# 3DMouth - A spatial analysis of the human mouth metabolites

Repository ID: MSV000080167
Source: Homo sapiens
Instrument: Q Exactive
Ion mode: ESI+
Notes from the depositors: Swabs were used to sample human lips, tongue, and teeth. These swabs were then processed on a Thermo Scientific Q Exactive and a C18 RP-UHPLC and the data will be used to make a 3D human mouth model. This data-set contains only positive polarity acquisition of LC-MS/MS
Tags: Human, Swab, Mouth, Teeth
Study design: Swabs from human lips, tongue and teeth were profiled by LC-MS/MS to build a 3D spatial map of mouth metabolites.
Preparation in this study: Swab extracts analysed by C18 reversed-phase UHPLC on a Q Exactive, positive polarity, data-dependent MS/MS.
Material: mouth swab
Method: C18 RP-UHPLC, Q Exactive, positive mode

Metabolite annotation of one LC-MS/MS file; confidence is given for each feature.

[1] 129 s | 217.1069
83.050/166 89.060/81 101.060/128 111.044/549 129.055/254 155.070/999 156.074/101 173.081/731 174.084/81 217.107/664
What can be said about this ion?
Peaks explained: 129.055 C6H9O3+, 111.044 C6H7O2+, 83.050 C5H7O+. Composition C10H17O5+; not identified further. Confidence 0.99.

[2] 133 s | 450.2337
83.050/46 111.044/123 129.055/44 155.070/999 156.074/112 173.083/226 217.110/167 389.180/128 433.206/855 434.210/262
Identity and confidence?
Peaks explained: 433.206 C20H33O10+, 389.180 C18H29O9+. Composition C20H36NO10+; not identified further. Class: Carboxylic acids and derivatives. Confidence 0.99.

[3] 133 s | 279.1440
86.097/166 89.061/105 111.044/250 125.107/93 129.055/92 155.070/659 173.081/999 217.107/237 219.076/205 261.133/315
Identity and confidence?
Peaks explained: 261.133 C13H17N4O2+, 219.076 C11H11N2O3+, 111.044 C6H7O2+, 86.097 C5H12N+. C13H19N4O3+ fits the precursor and fragments; [M+NH4]+ of C13H15N3O3. Structure not assigned.

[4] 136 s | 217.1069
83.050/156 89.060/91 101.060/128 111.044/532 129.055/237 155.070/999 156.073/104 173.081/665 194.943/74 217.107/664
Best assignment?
Fragment formulas: 129.055 C6H9O3+, 111.044 C6H7O2+, 83.050 C5H7O+. Composition C10H17O5+; not identified further. Confidence 0.99.

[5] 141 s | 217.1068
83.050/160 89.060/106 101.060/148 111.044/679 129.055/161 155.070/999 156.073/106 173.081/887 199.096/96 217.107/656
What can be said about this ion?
Assigned ions: 199.096 C10H15O4+, 129.055 C6H9O3+, 111.044 C6H7O2+, 101.060 C5H9O2+, 89.060 C4H9O2+, 83.050 C5H7O+. Composition C10H17O5+; not identified further. Confidence 0.99.

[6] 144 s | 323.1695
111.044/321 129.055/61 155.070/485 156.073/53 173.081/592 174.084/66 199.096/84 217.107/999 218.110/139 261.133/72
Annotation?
Main product ions: 261.133 C12H21O6+, 111.044 C6H7O2+. Composition C14H27O8+; not identified further. Class: Fatty Acyls. Confidence 0.98.

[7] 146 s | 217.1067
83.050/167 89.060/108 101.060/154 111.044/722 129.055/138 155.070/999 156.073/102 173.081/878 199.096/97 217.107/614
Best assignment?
Peaks explained: 199.096 C10H15O4+, 129.055 C6H9O3+, 111.044 C6H7O2+, 101.060 C5H9O2+, 89.060 C4H9O2+, 83.050 C5H7O+. Composition C10H17O5+; not identified further. Confidence 0.99.

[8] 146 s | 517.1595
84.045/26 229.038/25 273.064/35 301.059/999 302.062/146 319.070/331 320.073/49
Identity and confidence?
Unknown.
